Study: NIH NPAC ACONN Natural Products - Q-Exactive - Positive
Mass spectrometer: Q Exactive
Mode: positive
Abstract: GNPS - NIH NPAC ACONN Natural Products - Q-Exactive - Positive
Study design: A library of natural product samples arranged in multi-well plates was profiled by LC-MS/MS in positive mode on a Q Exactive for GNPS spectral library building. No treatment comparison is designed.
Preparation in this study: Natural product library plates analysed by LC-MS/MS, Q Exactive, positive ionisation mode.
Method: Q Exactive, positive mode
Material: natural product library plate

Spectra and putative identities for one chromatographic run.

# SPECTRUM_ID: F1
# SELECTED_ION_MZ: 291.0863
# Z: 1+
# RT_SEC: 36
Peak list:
[139.0389,100] = C7H7O3+
[123.0440,57] = C7H7O2+
[147.0441,25] = C9H7O2+
[165.0546,17] = C9H9O3+
[207.0651,10] = C11H11O4+
[291.0854,8] = C15H15O6+ (precursor)
[161.0597,4] = C10H9O2+
[179.0699,4] = C10H11O3+
[119.0491,3] = C8H7O+
[151.0388,3] = C8H7O3+
-> C15H14O6, seen as [M+H]+. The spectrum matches epicatechin, Oc1cc(O)c2c(c1)OC(c1ccc(O)c(O)c1)C(O)C2 (MSI level 2). Could also be 3`,4,4`,5,7-Pentahydroxyflavan (Oc1cc(O)c2c(c1)OC(c1ccc(O)c(O)c1)CC2O). Class: Flavonoids.

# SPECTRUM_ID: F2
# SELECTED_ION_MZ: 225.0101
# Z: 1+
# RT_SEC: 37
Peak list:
[165.0066,100] = C5H6KN2O2+
[137.0116,29] = C4H6KN2O+
[183.0170,16]
[155.0221,12] = C4H8KN2O2+
[146.9960,8] = C5H4KN2O+
[61.0111,6] = C2H5S+
[188.0223,4]
[225.0111,3] = C7H10KN2O2S+ (precursor)
[119.0013,3]
[62.0187,1]
-> Tentative composition C7H10KN2O2S+. (p = 0.85)

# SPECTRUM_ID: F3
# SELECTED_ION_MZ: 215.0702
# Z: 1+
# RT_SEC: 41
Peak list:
[91.0542,100] = C7H7+
[105.0334,28] = C7H5O+
[197.0592,13] = C13H9O2+
[172.9523,11]
[141.0697,7] = C11H9+
[97.0285,6] = C5H5O2+
[109.0283,4]
[169.0647,4]
[190.9623,4]
[215.0692,3] = C13H11O3+ (precursor)
-> Composition C13H11O3+; not identified further. (p = 0.99)

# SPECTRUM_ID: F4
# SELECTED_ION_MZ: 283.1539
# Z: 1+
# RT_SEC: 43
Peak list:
[181.0858,100] = C10H13O3+
[151.0753,18] = C9H11O2+
[135.0803,13] = C9H11O+
[153.0910,13] = C9H13O2+
[283.1537,9] = C15H23O5+ (precursor)
[121.0647,9] = C8H9O+
[59.0496,8] = C3H7O+
[123.0803,6] = C8H11O+
[107.0854,5] = C8H11+
[109.0648,5] = C7H9O+
-> Composition C15H23O5+; not identified further. (p = 0.99)

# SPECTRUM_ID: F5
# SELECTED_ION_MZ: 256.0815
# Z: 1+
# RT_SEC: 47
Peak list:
[137.0233,100] = C7H5O3+
[120.0654,70] = C4H10NO3+
[102.0549,23] = C4H8NO2+
[60.0448,15] = C2H6NO+
[238.0714,5] = C11H12NO5+
[196.0601,3]
[256.0825,3] = C11H14NO6+ (precursor)
[224.0553,2]
[133.9594,2]
[232.9570,1]
-> Level 2: methyl 2-[(2,3-dihydroxybenzoyl)amino]-3-hydroxypropanoate | C11H13NO6 | [M+H]+ | COC(=O)C(CO)N=C(O)c1cccc(O)c1O. Belongs to Benzene and substituted derivatives.

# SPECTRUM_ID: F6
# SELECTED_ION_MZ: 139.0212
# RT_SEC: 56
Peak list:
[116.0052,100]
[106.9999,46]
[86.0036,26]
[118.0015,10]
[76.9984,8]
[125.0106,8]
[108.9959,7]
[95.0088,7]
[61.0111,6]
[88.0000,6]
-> Unassigned.

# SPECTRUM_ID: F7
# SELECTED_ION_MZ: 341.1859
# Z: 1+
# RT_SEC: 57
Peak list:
[341.1866,100] = C20H25N2O3+ (precursor)
[144.0807,89] = C10H10N+
[198.1124,25] = C10H16NO3+
[58.0656,7]
[210.1124,5] = C11H16NO3+
[296.0997,5]
[236.0798,2]
[59.0690,2]
[180.1010,1] = C10H14NO2+
[264.0725,1]
-> Putatively Yohimbic Acid (C20H24N2O3, [M+H]+): O=C(O)C1C(O)CCC2CN3CCc4c([nH]c5ccccc45)C3CC21. (Corynanthean-type alkaloids)

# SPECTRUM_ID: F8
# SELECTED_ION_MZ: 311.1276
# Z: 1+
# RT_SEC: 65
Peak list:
[296.1041,100] = C18H16O4+•
[311.1270,83] = C19H19O4+ (precursor)
[281.0814,21] = C17H13O4+
[265.0858,19] = C17H13O3+
[237.0907,18] = C16H13O2+
[279.1017,18] = C18H15O3+
[253.0854,13] = C16H13O3+
[280.1090,12] = C18H16O3+•
[248.0837,10]
[264.0794,7]
-> Composition C19H19O4+; not identified further. (p = 0.99)

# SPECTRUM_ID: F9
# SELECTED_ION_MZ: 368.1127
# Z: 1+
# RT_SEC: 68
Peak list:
[307.0600,100] = C18H11O5+
[368.1129,76] = C20H18NO6+ (precursor)
[277.0496,34] = C17H9O4+
[190.0862,28] = C11H12NO2+ (piece *C1c2cc3c(cc2CCN1C)OCO3)
[249.0547,12] = C16H9O3+
[319.0597,11] = C19H11O5+
[279.0644,6] = C17H11O4+
[176.0706,6] = C10H10NO2+
[289.0492,5]
[149.0596,5] = C9H9O2+
-> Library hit: Bicuculline; C20H17NO6; [M+H]+; C1Oc2ccc3c(c2O1)C(=O)OC3C1c2cc3c(cc2CCN1C)OCO3. Belongs to Phthalide isoquinolines.

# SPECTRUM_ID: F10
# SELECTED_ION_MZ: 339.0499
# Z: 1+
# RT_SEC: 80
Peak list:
[339.0498,100] = C18H11O7+ (precursor)
[321.0393,14]
[265.0494,14] = C16H9O4+
[293.0443,10] = C17H9O5+
[253.0494,5] = C15H9O4+
[237.0545,5] = C15H9O3+
[249.0546,5] = C16H9O3+
[251.0340,3]
[221.0601,2] = C15H9O2+
[209.0595,2] = C14H9O2+
-> Ion C18H11O7+, likely [M+H]+ of C18H10O7; structure open. (p = 0.91)

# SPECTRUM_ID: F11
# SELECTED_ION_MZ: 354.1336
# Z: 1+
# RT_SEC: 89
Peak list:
[354.1334,100] = C20H20NO5+ (precursor)
[189.0782,25] = C11H11NO2+•
[188.0704,22] = C11H10NO2+
[149.0596,14] = C9H9O2+
[206.0810,5] = C11H12NO3+
[165.0545,5] = C9H9O3+
[275.0700,4] = C18H11O3+
[336.1231,3] = C20H18NO4+
[247.0748,2] = C17H11O2+
[135.0439,2] = C8H7O2+
-> Level 2: Protopine | C20H19NO5 | [M+H]+ | CN1CCc2cc3c(cc2C(=O)Cc2ccc4c(c2C1)OCO4)OCO3 The spectrum does not separate it from 3-methyl-8,10,20,22-tetraoxa-3-azapentacyclo[15.7.0.0,.0,.0,]tetracosa-1(17),5,7(11),12,18,23-hexaen-14-one (CN1Cc2cc3c(cc2CCC(=O)c2cc4c(cc2C1)OCO4)OCO3). Belongs to Alkaloids and derivatives / Protopine alkaloids.

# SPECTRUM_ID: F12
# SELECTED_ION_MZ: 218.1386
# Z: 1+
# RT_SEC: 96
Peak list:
[72.0810,100] = C4H10N+
[172.1331,32] = C9H18NO2+
[118.0862,30] = C5H12NO2+
[73.0651,4] = C4H9O+
[55.0547,4]
[218.1392,1] = C10H20NO4+ (precursor)
-> Composition C10H20NO4+; not identified further. Likely class: Carboxylic acids and derivatives. (p = 1.00)

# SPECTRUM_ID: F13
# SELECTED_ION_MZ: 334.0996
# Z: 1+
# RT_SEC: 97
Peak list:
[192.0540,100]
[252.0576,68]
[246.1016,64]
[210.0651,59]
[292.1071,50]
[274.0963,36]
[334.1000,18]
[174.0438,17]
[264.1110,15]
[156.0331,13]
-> Not annotated.

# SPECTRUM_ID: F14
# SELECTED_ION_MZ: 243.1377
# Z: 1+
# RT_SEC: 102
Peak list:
[183.1166,100] = C14H15+
[243.1378,33] = C16H19O2+ (precursor)
[211.1116,25] = C15H15O+
[168.0930,19] = C13H12+•
[155.0851,16] = C12H11+
[157.1012,11] = C12H13+
[84.9598,8]
[141.0695,6] = C11H9+
[142.0782,5]
[182.9794,5]
-> Composition C16H19O2+; not identified further. (p = 1.00)

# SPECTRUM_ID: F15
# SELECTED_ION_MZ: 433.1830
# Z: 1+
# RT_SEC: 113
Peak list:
[301.1408,100] = C16H22NaO4+
[433.1830,62] = C21H30NaO8+ (precursor)
[183.1167,32] = C14H15+
[143.0854,16] = C11H11+
[201.1272,11] = C14H17O+
[211.1124,7] = C15H15O+
[168.0931,7]
[155.0312,7] = C5H8NaO4+
[119.0855,7] = C9H11+
[229.1218,6] = C15H17O2+
-> Ion C21H30NaO8+, likely [M+Na]+ of C21H30O8; structure open. Likely class: Prenol lipids. (p = 0.98).
Candidates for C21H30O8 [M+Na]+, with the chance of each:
  0.30 C=CC1(C)CC(OC(=O)C(=C)C(O)CO)C(C(=C)C(=O)OC)C(O)C1C(=C)CO
  0.08 C=C(C(=O)OC1CC(C)(OC)C2CCC(CO)=CC2C1C(=C)C(=O)O)C(O)CO
  0.62 none of these

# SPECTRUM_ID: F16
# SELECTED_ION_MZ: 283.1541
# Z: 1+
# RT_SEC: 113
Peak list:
[181.0858,100] = C10H13O3+
[151.0754,17] = C9H11O2+
[135.0802,12] = C9H11O+
[153.0909,11] = C9H13O2+
[121.0647,9] = C8H9O+
[283.1537,8] = C15H23O5+ (precursor)
[59.0495,7] = C3H7O+
[123.0802,6] = C8H11O+
[107.0856,5] = C8H11+
[85.0647,5] = C5H9O+
-> Composition C15H23O5+; not identified further. (p = 0.99)

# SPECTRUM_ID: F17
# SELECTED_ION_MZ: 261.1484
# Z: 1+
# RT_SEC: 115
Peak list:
[201.1270,100] = C14H17O+
[229.1219,63] = C15H17O2+
[183.1168,62] = C14H15+
[261.1492,45] = C16H21O3+ (precursor)
[135.0802,37] = C9H11O+
[173.1327,32] = C13H17+
[143.0852,29] = C11H11+
[131.0853,24] = C10H11+
[145.1013,21] = C11H13+
[211.1120,20] = C15H15O+
-> Composition C16H21O3+; not identified further. Likely class: Prenol lipids. (p = 1.00)

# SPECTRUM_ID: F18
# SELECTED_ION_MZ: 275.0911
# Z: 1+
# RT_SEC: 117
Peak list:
[190.0623,100] = C11H10O3+•
[187.0753,48] = C12H11O2+
[123.0440,44] = C7H7O2+
[125.0597,30] = C7H9O2+
[215.0702,19] = C13H11O3+
[201.0909,18] = C13H13O2+
[229.0860,16] = C14H13O3+
[150.0311,10] = C8H6O3+•
[247.0960,9] = C14H15O4+
[162.0673,7]
-> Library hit: 5-hydroxy-7-(hydroxymethyl)-2-methyl-2-(5-oxooxolan-2-yl)-3H-chromen-4-one; C15H16O6; [M+H-H2O]+; CC1(C2CCC(=O)O2)CC(=O)c2c(O)cc(CO)cc2O1. Regioisomers cannot be ruled out by MS2. Belongs to Organoheterocyclic compounds / Benzopyrans.

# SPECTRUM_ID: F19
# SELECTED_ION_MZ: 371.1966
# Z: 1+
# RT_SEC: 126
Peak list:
[371.1963,100] = C21H27N2O4+ (precursor)
[353.1863,39] = C21H25N2O3+
[160.0755,34] = C10H10NO+
[354.1936,32] = C21H26N2O3+•
[212.1277,12] = C11H18NO3+
[132.0808,5] = C9H10N+
[228.1236,4] = C11H18NO4+
[144.0809,4] = C10H10N+
[134.0961,4] = C9H12N+
[232.9286,4]
-> Ion C21H27N2O4+, likely [M+H]+ of C21H26N2O4; structure open. Likely class: Yohimbine alkaloids. (p = 0.97).
Candidates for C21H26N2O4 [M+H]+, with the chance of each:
  0.20 COC(=O)C1C(O)CCC2CN3CCC4(O)C(=Nc5ccccc54)C3CC21
  0.09 COC(=O)C1C(O)CCC2CN3CCc4c(n(O)c5ccccc45)C3CC21
  0.04 Yohimbine beta-N-oxide, COC(=O)C1C(O)CCC2C[N+]3([O-])CCc4c([nH]c5ccccc45)C3CC21
  0.67 none of these

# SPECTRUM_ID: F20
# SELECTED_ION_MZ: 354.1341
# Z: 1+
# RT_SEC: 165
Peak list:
[354.1335,100] = C20H20NO5+ (precursor)
[188.0711,23] = C11H10NO2+
[189.0785,23] = C11H11NO2+•
[149.0597,11] = C9H9O2+
[275.0714,5]
[206.0820,5] = C11H12NO3+
[165.0547,5] = C9H9O3+
[235.0752,3] = C16H11O2+
[181.7934,3]
[266.7435,2]
-> Composition C20H20NO5+; not identified further. (p = 1.00).
Candidates, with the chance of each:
  0.30 Protopine, CN1CCc2cc3c(cc2C(=O)Cc2ccc4c(c2C1)OCO4)OCO3 as [M+H]+
  0.13 Hydroprotopine, C[N+]12CCc3cc4c(cc3C1(O)Cc1ccc3c(c1C2)OCO3)OCO4 as [M]+
  0.03 C[N+]12CCc3cc4c(cc3C1(O)Cc1cc3c(cc1C2)OCO3)OCO4 as [M]+
  0.54 none of these

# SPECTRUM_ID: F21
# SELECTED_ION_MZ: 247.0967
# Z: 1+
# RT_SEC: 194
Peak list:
[247.0964,100] = C14H15O4+ (precursor)
[175.0389,61] = C10H7O3+
[229.0860,11] = C14H13O3+
[124.0869,8]
[187.0389,6] = C11H7O3+
[201.0546,4] = C12H9O3+
[159.0437,3] = C10H7O2+
[187.0751,2]
[147.0439,1]
[189.0546,1]
-> Ion C14H15O4+, likely [M+H]+ of C14H14O4; structure open. Likely class: Coumarins and derivatives. (p = 0.99).
Candidates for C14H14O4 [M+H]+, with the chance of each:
  0.17 CC1(C)Oc2ccc3ccc(=O)oc3c2CC1O
  0.14 columbianetin, CC(C)(O)C1Cc2c(ccc3ccc(=O)oc23)O1
  0.11 CC1(CO)CCc2c(ccc3ccc(=O)oc23)O1
  0.08 CC(CO)C1Cc2c(ccc3ccc(=O)oc23)O1 (in silico)
  0.03 CC1(C)OC1Cc1c(O)ccc2ccc(=O)oc12
  0.47 none of these

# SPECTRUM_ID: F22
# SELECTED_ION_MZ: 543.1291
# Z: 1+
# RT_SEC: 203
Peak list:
[231.0652,100] = C13H11O4+
[199.0751,15] = C13H11O2+
[355.0446,12] = C18H11O8+
[153.0182,9] = C7H5O4+
[121.0283,2] = C7H5O2+
[295.0593,2] = C17H11O5+
[191.0337,2] = C10H7O4+
[299.0529,2]
[323.0547,2]
[213.0542,2] = C13H9O3+
-> [M+H]+ of C30H22O10; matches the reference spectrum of O=C1Oc2cc(O)cc(O)c2C(c2ccc(O)cc2)C1C1C(=O)Oc2cc(O)cc(O)c2C1c1ccc(O)cc1. Compound class: Phenylpropanoids and polyketides > Neoflavonoids.

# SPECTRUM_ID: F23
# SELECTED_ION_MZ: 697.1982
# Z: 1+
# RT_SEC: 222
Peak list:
[347.0761,100] = C17H15O8+
[85.0284,20] = C4H5O2+
[71.0494,15] = C4H7O+
[332.0527,13] = C16H12O8+•
[129.0546,7] = C6H9O3+
[127.0387,6] = C6H7O3+
[109.0283,4] = C6H5O2+
[103.0390,4] = C4H7O3+
[187.0594,4]
[83.0492,4]
-> Composition C31H37O18+; not identified further. Likely class: Flavonoids. (p = 1.00)

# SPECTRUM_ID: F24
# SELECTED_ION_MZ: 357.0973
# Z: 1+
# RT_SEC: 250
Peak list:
[251.0704,100] = C16H11O3+
[223.0755,55] = C15H11O2+
[297.0758,43] = C17H13O5+
[279.0653,38] = C17H11O4+
[203.0339,37] = C11H7O4+
[121.0284,32] = C7H5O2+
[235.0750,31] = C16H11O2+
[131.0493,28] = C9H7O+
[159.0440,26] = C10H7O2+
[224.0831,23] = C15H12O2+•
-> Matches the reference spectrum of Butyrolactone II. Formula C19H16O7, ion [M+H]+, structure COC(=O)C1(Cc2ccc(O)cc2)OC(=O)C(O)=C1c1ccc(O)cc1. The isomer COC(=O)C1(Cc2ccc(O)cc2)OC(=O)C(=O)C1c1ccc(O)cc1 fits about as well. (Lipids and lipid-like molecules / Fatty Acyls)

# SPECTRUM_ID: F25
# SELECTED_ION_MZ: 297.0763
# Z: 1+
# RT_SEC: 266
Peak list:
[297.0758,100] = C17H13O5+ (precursor)
[223.0755,49] = C15H11O2+
[251.0704,27] = C16H11O3+
[279.0655,14] = C17H11O4+
[147.0438,9] = C9H7O2+
[107.0490,7] = C7H7O+
[135.0440,7] = C8H7O2+
[121.0284,7] = C7H5O2+
[175.0396,6] = C10H7O3+
[233.0593,6] = C16H9O2+
-> Ion C17H13O5+, likely [M+H]+ of C17H12O5; structure open. (p = 0.73)

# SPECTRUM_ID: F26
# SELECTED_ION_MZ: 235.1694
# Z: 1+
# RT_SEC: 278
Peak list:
[147.1167,100] = C11H15+
[125.0960,42] = C8H13O+
[217.1584,26] = C15H21O+
[71.0494,21] = C4H7O+
[235.1695,18] = C15H23O2+ (precursor)
[145.1012,15] = C11H13+
[165.1272,13] = C11H17O+
[105.0698,13] = C8H9+
[107.0853,12] = C8H11+
[147.0804,9] = C10H11O+
-> Composition C15H23O2+; not identified further. (p = 0.99)

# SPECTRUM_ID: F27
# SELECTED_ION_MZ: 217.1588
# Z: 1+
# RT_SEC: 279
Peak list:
[147.1168,100] = C11H15+
[217.1586,66] = C15H21O+ (precursor)
[145.1011,62] = C11H13+
[71.0494,54] = C4H7O+
[147.0804,44] = C10H11O+
[159.1168,43] = C12H15+
[157.1011,35] = C12H13+
[175.1116,33] = C12H15O+
[105.0697,14] = C8H9+
[199.1491,12]
-> Composition C15H21O+; not identified further. (p = 0.99) Possibly an in-source product of F26.

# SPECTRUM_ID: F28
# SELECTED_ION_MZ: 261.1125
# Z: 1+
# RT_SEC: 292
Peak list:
[261.1117,100] = C15H17O4+ (precursor)
[190.0623,52] = C11H10O3+•
[161.0596,12] = C10H9O2+
[189.0538,6] = C11H9O3+
[191.0697,3] = C11H11O3+
[229.0848,2]
[175.0370,2]
[130.9275,1]
[94.9262,1]
[69.9579,1]
-> Composition C15H17O4+; not identified further. Likely class: Coumarins and derivatives. (p = 1.00)

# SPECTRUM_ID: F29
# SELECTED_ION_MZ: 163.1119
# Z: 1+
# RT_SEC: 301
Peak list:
[107.0491,100] = C7H7O+
[135.0803,46] = C9H11O+
[84.9598,37]
[163.1117,21] = C11H15O+ (precursor)
[102.9703,9]
[120.9808,5]
[139.9819,2]
[105.0337,2]
[56.9652,1]
-> Composition C11H15O+; not identified further. (p = 0.99)

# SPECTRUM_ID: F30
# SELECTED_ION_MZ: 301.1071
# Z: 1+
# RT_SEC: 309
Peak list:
[83.0492,100] = C5H7O+
[219.0652,53] = C12H11O4+
[301.1067,12] = C17H17O5+ (precursor)
[55.0547,6] = C4H7+
[255.1015,5] = C16H15O3+
[286.0463,4]
[283.0958,2]
[234.2012,1]
[189.0553,1]
[90.9950,1]
-> Composition C17H17O5+; not identified further. (p = 1.00)
